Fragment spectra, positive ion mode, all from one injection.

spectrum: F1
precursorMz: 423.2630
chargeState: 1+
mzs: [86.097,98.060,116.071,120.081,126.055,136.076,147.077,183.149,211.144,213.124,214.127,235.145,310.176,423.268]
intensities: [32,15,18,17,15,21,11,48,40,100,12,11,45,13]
assignment: ["C5H12N+","C5H8NO+","C5H10NO2+","C8H10N+","C6H8NO2+","C8H10NO+","C5H11N2O3+","C10H19N2O+","C11H19N2O2+","C10H17N2O3+",null,"C13H19N2O2+ (C8H16N2O3 lost)","C15H24N3O4+ (C6H11NO lost)",null]
-> Likely formula C21H34N4O5 ([M+H]+, ion C21H35N4O5+). (p = 0.95). Elutes at 106 s.
Ranked candidates for C21H34N4O5 [M+H]+: CC(C)CC(N)C(=O)N1CCCC1C(=O)N1CCCC1C(=O)N1CCCC1C(=O)O (in silico) 0.12; CCC(C)C(N)C(=O)N1CCCC1C(=O)N1CCCC1C(=O)N1CCCC1C(=O)O (in silico) 0.09; other 0.79

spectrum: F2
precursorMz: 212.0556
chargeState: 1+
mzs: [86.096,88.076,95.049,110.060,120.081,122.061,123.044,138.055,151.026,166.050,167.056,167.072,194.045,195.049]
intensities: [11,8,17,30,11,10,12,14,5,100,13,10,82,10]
assignment: [null,null,"C6H7O+ (C3H3NO4 lost)","C6H8NO+ (C3H2O4 lost)",null,null,"C7H7O2+ (C2H3NO3 lost)","C7H8NO2+ (C2H2O3 lost)",null,"C8H8NO3+ (CH2O2 lost)",null,null,"C9H8NO4+ (H2O lost)",null]
-> Ion formula C9H10NO5+; adduct and structure open. (p = 1.00). Elutes at 109 s.

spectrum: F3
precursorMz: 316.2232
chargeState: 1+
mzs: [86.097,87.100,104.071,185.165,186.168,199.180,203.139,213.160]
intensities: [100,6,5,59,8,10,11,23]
assignment: ["C5H12N+",null,"C4H10NO2+","C10H21N2O+ (C5H9NO3 lost)",null,"C11H23N2O+ (C4H7NO3 lost)","C9H19N2O3+ (C6H11NO lost)","C11H21N2O2+ (C4H9NO2 lost)"]
-> Likely formula C15H29N3O4 ([M+H]+, ion C15H30N3O4+). (p = 0.98). Elutes at 112 s.

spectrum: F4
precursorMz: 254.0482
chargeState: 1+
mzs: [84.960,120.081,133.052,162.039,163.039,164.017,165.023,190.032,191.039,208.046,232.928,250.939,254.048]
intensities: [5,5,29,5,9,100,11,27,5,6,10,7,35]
assignment: [null,"C8H10N+ (C3H2O4S lost)","C8H7NO+•",null,"C9H7O3+ (C2H5NOS lost)","C8H6NOS+ (C3H6O3 lost)",null,"C10H8NOS+ (CH2O2 + H2O lost)",null,null,null,null,"C11H12NO4S+ precursor"]
-> Likely formula C11H11NO4S ([M+H]+, ion C11H12NO4S+). (p = 0.96). Elutes at 114 s.

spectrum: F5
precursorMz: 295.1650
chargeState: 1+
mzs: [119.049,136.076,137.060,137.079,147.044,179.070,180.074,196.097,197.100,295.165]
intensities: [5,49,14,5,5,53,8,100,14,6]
assignment: ["C8H7O+ (C7H16N2O3 lost)","C8H10NO+ (C7H13NO3 lost)","C8H9O2+ (C7H14N2O2 lost)",null,"C9H7O2+ (C6H16N2O2 lost)","C10H11O3+ (C5H12N2O lost)",null,"C10H14NO3+ (C5H9NO lost)",null,"C15H23N2O4+ precursor"]
-> Likely formula C15H22N2O4 ([M+H]+, ion C15H23N2O4+). Likely class: Carboxylic acids and derivatives. (p = 0.96). Elutes at 115 s.
Ranked candidates for C15H22N2O4 [M+H]+: COC(=O)C(Cc1ccc(O)cc1)NC(=O)C(N)C(C)C 0.18; other 0.82

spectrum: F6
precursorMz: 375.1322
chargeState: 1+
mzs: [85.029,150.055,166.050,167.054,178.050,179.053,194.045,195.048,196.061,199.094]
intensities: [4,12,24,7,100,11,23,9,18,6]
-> No annotation. Elutes at 117 s.

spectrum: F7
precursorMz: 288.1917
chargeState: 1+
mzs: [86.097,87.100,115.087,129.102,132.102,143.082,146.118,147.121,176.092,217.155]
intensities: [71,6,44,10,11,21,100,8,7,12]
assignment: ["C5H12N+",null,"C5H11N2O+ (C8H15NO3 lost)","C6H13N2O+ (C7H13NO3 lost)","C6H14NO2+ (C7H12N2O2 lost)","C6H11N2O2+ (C7H15NO2 lost)","C7H16NO2+ (C6H10N2O2 lost)",null,"C7H14NO4+ (C6H12N2 lost)","C10H21N2O3+ (C3H5NO lost)"]
-> Likely formula C13H25N3O4 ([M+H]+, ion C13H26N3O4+). (p = 0.98). Elutes at 119 s.
Ranked candidates for C13H25N3O4 [M+H]+: COC(=O)C(CC(C)C)NC(=O)C(C)NC(=O)C(C)N (in silico) 0.12; CCC(C)C(NC(=O)C(C)NC(=O)C(C)N)C(=O)OC (in silico) 0.04; other 0.84

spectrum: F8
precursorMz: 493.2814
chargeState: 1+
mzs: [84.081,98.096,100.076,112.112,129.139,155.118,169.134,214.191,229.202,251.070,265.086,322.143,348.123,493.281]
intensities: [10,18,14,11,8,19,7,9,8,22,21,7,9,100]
assignment: ["C5H10N+","C6H12N+","C5H10NO+","C7H14N+","C7H17N2+","C8H15N2O+","C9H17N2O+","C11H24N3O+","C11H25N4O+","C16H11O3+","C17H13O3+","C20H20NO3+ (C8H17N3O lost)","C21H18NO4+ (C7H19N3 lost)","C28H37N4O4+ precursor"]
-> Likely formula C28H36N4O4 ([M+H]+, ion C28H37N4O4+). (p = 0.99). Elutes at 122 s.
Ranked candidates for C28H36N4O4 [M+H]+: O=C1C2c3cc(ccc3OC2c2ccc(O)cc2)C2CC(O)=NCCCN1CCCCNCCCN2 0.28; O=C1CC2NCCCNCCCCN(CCCN1)C(=O)C=Cc1ccc(O)c(c1)Oc1ccc2cc1 0.17; O=C1CC2NCCCCNCCCN(CCCN1)C(=O)C1c3cc2ccc3OC1c1ccc(O)cc1 0.05; O=C1CC2NCCCNCCCCN(CCCN1)C(=O)C1c3c(cccc32)OC1c1ccc(O)cc1 0.04; other 0.46

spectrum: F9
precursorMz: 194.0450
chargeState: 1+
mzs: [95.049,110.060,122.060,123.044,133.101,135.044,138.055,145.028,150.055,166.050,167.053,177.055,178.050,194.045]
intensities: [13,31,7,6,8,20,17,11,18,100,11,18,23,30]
assignment: ["C6H7O+ (C3HNO3 lost)","C6H8NO+ (C3O3 lost)","C7H8NO+ (C2O3 lost)","C7H7O2+ (C2HNO2 lost)",null,"C8H7O2+ (CHNO2 lost)","C7H8NO2+ (C2O2 lost)",null,"C8H8NO2+ (CO2 lost)","C8H8NO3+ (CO lost)",null,null,null,"C9H8NO4+ precursor"]
-> Ion formula C9H8NO4+; adduct and structure open. (p = 1.00). Elutes at 124 s.
Ranked candidates: DIMBOA, COc1ccc2c(c1)OC(O)C(=O)N2O as [M+H-H2O]+ 0.30; 6-methoxy-2-oxo-1,3-benzoxazole-3-carbaldehyde, COc1ccc2c(c1)oc(=O)n2C=O as [M+H]+ 0.03; other 0.67

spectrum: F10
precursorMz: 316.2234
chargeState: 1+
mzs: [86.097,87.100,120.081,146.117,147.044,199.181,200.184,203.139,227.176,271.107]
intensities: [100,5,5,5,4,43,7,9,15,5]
assignment: ["C5H12N+",null,"C8H10N+ (C7H20N2O4 lost)","C7H16NO2+ (C8H14N2O2 lost)","C9H7O2+ (C6H23N3O2 lost)","C11H23N2O+ (C4H7NO3 lost)",null,"C9H19N2O3+ (C6H11NO lost)","C12H23N2O2+ (C3H7NO2 lost)",null]
-> Likely formula C15H29N3O4 ([M+H]+, ion C15H30N3O4+). (p = 0.94). Elutes at 125 s.

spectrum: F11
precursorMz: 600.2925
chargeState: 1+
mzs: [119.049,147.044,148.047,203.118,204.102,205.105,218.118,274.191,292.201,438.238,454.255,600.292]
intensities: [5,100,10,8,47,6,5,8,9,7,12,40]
assignment: ["C8H7O+","C9H7O2+",null,"C12H15N2O+","C12H14NO2+",null,null,"C16H24N3O+","C16H26N3O2+","C25H32N3O4+ (C6H10O5 lost)","C22H36N3O7+ (C9H6O2 lost)","C31H42N3O9+ precursor"]
-> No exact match. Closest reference: Dicoumaroyl Spermidine, O=C(C=Cc1ccc(O)cc1)NCCCCNCCCNC(=O)C=Cc1ccc(O)cc1 ([M+H]+ 438.2387), shifted by +162.0528 (+C6H10O5). Likely C31H41N3O9, observed as [M+H]+. Treat the relationship as a lead only. Elutes at 125 s.

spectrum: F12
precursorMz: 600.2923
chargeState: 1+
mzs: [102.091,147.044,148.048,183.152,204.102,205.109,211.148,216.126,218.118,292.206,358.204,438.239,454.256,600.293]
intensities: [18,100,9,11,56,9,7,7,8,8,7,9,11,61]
assignment: ["C5H12NO+","C9H7O2+",null,null,"C12H14NO2+",null,"C16H19+",null,"C13H16NO2+","C21H26N+",null,"C25H32N3O4+ (C6H10O5 lost)","C22H36N3O7+ (C9H6O2 lost)","C31H42N3O9+ precursor"]
-> Likely formula C31H41N3O9 ([M+H]+, ion C31H42N3O9+). (p = 0.93). Elutes at 131 s.

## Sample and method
Source: Zea mays
Instrument: Q-Exactive
Preparation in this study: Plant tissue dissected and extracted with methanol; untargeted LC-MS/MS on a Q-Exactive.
Treatment: untreated control
Material: corn plant tissue
Extract: methanol
Study: Corn-Bacillus Interaction V
